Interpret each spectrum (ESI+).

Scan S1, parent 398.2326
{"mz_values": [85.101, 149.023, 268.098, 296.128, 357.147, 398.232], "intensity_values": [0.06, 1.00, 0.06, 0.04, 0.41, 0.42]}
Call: The ion is C24H32NO4+. (p = 1.00). Retention 8.4 min.
Annotated peaks: m/z 85.101 C6H13+ | m/z 149.023 C8H5O3+ | m/z 268.098 C16H14NO3+ (loss of C8H18O) | m/z 296.128 C18H18NO3+ (loss of C6H14O) | m/z 398.232 C24H32NO4+ precursor

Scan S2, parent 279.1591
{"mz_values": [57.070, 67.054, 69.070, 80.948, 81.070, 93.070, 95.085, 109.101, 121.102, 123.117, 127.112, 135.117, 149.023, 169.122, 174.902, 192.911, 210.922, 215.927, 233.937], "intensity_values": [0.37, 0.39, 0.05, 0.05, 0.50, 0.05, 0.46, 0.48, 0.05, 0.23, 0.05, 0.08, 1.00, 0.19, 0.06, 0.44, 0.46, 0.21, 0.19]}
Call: C16H23O4+; most likely C16H22O4 as [M+H]+. No structure assigned. (p = 0.99). Retention 7.5 min.
Possible structures for C16H22O4 [M+H]+ (probability): Dibutyl phthalate, CCCCOC(=O)c1ccccc1C(=O)OCCCC (0.26) | Diisobutyl phthalate, CC(C)COC(=O)c1ccccc1C(=O)OCC(C)C (0.06) | Di-tert-butyl phthalate, CC(C)(C)OC(=O)c1ccccc1C(=O)OC(C)(C)C (0.05) | none of these (0.63)
Annotated peaks: m/z 57.070 C4H9+ | m/z 67.054 C5H7+ | m/z 69.070 C5H9+ | m/z 81.070 C6H9+ (loss of C10H14O4) | m/z 93.070 C7H9+ (loss of C9H14O4) | m/z 95.085 C7H11+ (loss of C9H12O4) | m/z 109.101 C8H13+ (loss of C8H10O4) | m/z 121.102 C9H13+ (loss of C7H10O4) | m/z 123.117 C9H15+ (loss of C7H8O4) | m/z 127.112 C8H15O+ (loss of C8H8O3) | m/z 135.117 C10H15+ (loss of C6H8O4) | m/z 149.023 C8H5O3+ (loss of C8H18O) | m/z 169.122 C10H17O2+ (loss of C6H6O2)

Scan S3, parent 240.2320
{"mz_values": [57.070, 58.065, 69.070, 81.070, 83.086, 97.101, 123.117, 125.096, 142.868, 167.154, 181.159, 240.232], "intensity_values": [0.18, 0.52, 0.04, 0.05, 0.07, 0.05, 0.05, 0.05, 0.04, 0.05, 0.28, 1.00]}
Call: The ion is C15H30NO+. (p = 0.99). Retention 11.9 min.
Annotated peaks: m/z 57.070 C4H9+ (loss of C11H21NO) | m/z 58.065 C3H8N+ (loss of C12H22O) | m/z 69.070 C5H9+ (loss of C10H21NO) | m/z 81.070 C6H9+ (loss of C9H21NO) | m/z 83.086 C6H11+ (loss of C9H19NO) | m/z 97.101 C7H13+ (loss of C8H17NO) | m/z 123.117 C9H15+ (loss of C6H15NO) | m/z 125.096 C8H13O+ (loss of C7H17N) | m/z 181.159 C12H21O+ (loss of C3H9N) | m/z 240.232 C15H30NO+ precursor

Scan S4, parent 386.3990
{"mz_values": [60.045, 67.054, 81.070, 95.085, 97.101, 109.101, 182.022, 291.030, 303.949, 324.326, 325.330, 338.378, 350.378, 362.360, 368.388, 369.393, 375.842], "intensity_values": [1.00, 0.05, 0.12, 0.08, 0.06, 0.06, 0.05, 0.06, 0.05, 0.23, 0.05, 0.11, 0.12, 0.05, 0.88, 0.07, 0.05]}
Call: C24H52NO2+; most likely C24H51NO2 as [M+H]+. No structure assigned. (p = 0.98). Retention 7.9 min.
Annotated peaks: m/z 60.045 C2H6NO+ | m/z 67.054 C5H7+ | m/z 81.070 C6H9+ | m/z 95.085 C7H11+ | m/z 97.101 C7H13+ | m/z 109.101 C8H13+ | m/z 324.326 C21H42NO+ (loss of C3H10O) | m/z 338.378 C23H48N+ (loss of CH4O2) | m/z 350.378 C24H48N+ (loss of 2 H2O) | m/z 368.388 C24H50NO+ (loss of H2O)

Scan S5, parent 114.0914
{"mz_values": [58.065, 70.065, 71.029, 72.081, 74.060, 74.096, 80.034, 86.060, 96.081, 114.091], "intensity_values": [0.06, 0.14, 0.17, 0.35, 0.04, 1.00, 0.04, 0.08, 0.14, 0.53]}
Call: The ion is C6H12NO+. (p = 0.98). Retention 8.0 min.
Annotated peaks: m/z 58.065 C3H8N+ (loss of C3H4O) | m/z 70.065 C4H8N+ (loss of C2H4O) | m/z 72.081 C4H10N+ (loss of C2H2O) | m/z 74.060 C3H8NO+ (loss of C3H4) | m/z 86.060 C4H8NO+ (loss of C2H4) | m/z 96.081 C6H10N+ (loss of H2O) | m/z 114.091 C6H12NO+ precursor

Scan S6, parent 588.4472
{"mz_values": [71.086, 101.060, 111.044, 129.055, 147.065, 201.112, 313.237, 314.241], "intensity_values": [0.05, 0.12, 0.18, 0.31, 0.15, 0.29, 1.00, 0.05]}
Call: C32H62NO8+; most likely C32H58O8 as [M+NH4]+. No structure assigned. (p = 0.98). Retention 9.7 min.
Annotated peaks: m/z 71.086 C5H11+ | m/z 101.060 C5H9O2+ | m/z 111.044 C6H7O2+ | m/z 129.055 C6H9O3+ | m/z 147.065 C6H11O4+ | m/z 201.112 C10H17O4+ | m/z 313.237 C18H33O4+

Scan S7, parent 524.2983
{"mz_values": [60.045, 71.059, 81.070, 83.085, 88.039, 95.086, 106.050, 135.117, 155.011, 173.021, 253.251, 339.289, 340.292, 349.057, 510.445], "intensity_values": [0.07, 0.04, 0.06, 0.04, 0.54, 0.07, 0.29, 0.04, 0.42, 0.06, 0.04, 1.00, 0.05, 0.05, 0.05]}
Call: [M+H]+ of C24H46NO9P. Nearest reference: LPS 18:1; the fit is partial. Double-bond position and branching are not determined. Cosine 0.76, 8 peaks. Retention 7.5 min.
Annotated peaks: m/z 81.070 C6H9+ | m/z 88.039 C3H6NO2+ | m/z 106.050 C3H8NO3+ | m/z 155.011 C3H8O5P+ | m/z 173.021 C3H10O6P+ | m/z 339.289 C21H39O3+ (loss of C3H8NO6P)

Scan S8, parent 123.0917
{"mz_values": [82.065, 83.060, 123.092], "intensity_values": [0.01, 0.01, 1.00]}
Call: The ion is C7H11N2+. (p = 1.00). Retention 8.3 min.
Annotated peaks: m/z 82.065 C5H8N+ (loss of C2H3N) | m/z 83.060 C4H7N2+ (loss of C3H4) | m/z 123.092 C7H11N2+ precursor

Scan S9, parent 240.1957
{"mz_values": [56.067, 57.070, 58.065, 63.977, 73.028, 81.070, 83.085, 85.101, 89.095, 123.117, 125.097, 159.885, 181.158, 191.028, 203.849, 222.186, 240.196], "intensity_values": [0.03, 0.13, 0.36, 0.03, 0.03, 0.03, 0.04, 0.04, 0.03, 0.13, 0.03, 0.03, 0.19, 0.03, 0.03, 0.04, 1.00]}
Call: The ion is C14H26NO2+. (p = 0.99). Retention 11.9 min.
Annotated peaks: m/z 57.070 C4H9+ (loss of C10H17NO2) | m/z 58.065 C3H8N+ (loss of C11H18O2) | m/z 73.028 C3H5O2+ (loss of C11H21N) | m/z 81.070 C6H9+ (loss of C8H17NO2) | m/z 83.085 C6H11+ (loss of C8H15NO2) | m/z 85.101 C6H13+ (loss of C8H13NO2) | m/z 123.117 C9H15+ (loss of C5H11NO2) | m/z 125.097 C8H13O+ (loss of C6H13NO) | m/z 181.158 C12H21O+ (loss of C2H5NO) | m/z 222.186 C14H24NO+ (loss of H2O) | m/z 240.196 C14H26NO2+ precursor

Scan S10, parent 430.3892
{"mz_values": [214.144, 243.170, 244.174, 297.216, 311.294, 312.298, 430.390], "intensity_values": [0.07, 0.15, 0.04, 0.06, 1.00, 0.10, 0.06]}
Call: The ion is C25H52NO4+. (p = 0.94). Retention 7.3 min.
Possible structures (probability): 2-(2-prop-2-enoxyethoxy)ethyl octadecanoate, C=CCOCCOCCOC(=O)CCCCCCCCCCCCCCCCC as [M+NH4]+ (0.38) | bis(2-hydroxyethyl)-methyl-(2-octadecanoyloxyethyl)azanium, CCCCCCCCCCCCCCCCCC(=O)OCC[N+](C)(CCO)CCO as [M]+ (0.09) | none of these (0.53)
Annotated peaks: m/z 214.144 C11H20NO3+ | m/z 311.294 C20H39O2+ (loss of C5H13NO2) | m/z 430.390 C25H52NO4+ precursor

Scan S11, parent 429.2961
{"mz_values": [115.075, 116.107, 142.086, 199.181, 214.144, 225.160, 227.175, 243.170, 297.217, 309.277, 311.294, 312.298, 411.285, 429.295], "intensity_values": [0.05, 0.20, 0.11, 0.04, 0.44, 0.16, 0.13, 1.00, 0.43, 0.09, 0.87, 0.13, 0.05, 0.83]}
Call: C22H41N2O6+; most likely C22H40N2O6 as [M+H]+. No structure assigned. (p = 0.70). Retention 7.4 min.
Annotated peaks: m/z 115.075 C6H11O2+ | m/z 116.107 C6H14NO+ | m/z 142.086 C7H12NO2+ | m/z 199.181 C11H23N2O+ | m/z 214.144 C11H20NO3+ | m/z 225.160 C12H21N2O2+ | m/z 227.175 C12H23N2O2+ | m/z 243.170 C12H23N2O3+ (loss of C10H18O3) | m/z 297.217 C16H29N2O3+ (loss of C6H12O3) | m/z 311.294 C20H39O2+ (loss of C2H2N2O4) | m/z 411.285 C22H39N2O5+ (loss of H2O) | m/z 429.295 C22H41N2O6+ precursor

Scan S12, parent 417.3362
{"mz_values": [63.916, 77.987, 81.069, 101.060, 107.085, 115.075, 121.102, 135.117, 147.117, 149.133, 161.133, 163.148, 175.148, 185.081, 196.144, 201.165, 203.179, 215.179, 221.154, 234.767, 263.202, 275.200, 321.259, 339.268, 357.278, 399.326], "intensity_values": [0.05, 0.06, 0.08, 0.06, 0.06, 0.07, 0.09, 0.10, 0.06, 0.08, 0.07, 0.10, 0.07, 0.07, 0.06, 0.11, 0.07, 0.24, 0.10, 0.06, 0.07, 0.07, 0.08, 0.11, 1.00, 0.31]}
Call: The ion is C27H45O3+. (p = 0.99). Retention 8.6 min.
Annotated peaks: m/z 81.069 C6H9+ | m/z 101.060 C5H9O2+ | m/z 107.085 C8H11+ | m/z 115.075 C6H11O2+ | m/z 121.102 C9H13+ | m/z 135.117 C10H15+ | m/z 147.117 C11H15+ | m/z 149.133 C11H17+ | m/z 161.133 C12H17+ | m/z 163.148 C12H19+ | m/z 175.148 C13H19+ | m/z 201.165 C15H21+ | m/z 203.179 C15H23+ | m/z 215.179 C16H23+ | m/z 221.154 C14H21O2+ (loss of C13H24O) | m/z 275.200 C18H27O2+ (loss of C9H18O) | m/z 339.268 C24H35O+ (loss of C3H10O2) | m/z 357.278 C24H37O2+ (loss of C3H8O) | m/z 399.326 C27H43O2+ (loss of H2O)

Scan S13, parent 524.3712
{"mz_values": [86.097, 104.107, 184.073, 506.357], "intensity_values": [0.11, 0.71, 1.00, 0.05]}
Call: LPC 18:0, C26H54NO7P, [M+H]+; lysophosphatidylcholine by its class-specific fragments. Retention 7.9 min.
Annotated peaks: m/z 86.097 C5H12N+ | m/z 104.107 C5H14NO+ | m/z 184.073 C5H15NO4P+

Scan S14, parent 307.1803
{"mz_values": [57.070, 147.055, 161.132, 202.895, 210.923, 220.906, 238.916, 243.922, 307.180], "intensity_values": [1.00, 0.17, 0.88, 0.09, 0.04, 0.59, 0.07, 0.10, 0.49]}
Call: The ion is C20H23N2O+. (p = 1.00). Retention 7.9 min.
Annotated peaks: m/z 57.070 C4H9+ | m/z 147.055 C8H7N2O+ (loss of C12H16) | m/z 161.132 C12H17+ (loss of C8H6N2O) | m/z 307.180 C20H23N2O+ precursor

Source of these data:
Source given for the study: Mammalia
MS platform: Q Exactive
Extract: 50% methanol
Method: LC-MS/MS, Q Exactive, DDA
Material: in vitro digested food
Project: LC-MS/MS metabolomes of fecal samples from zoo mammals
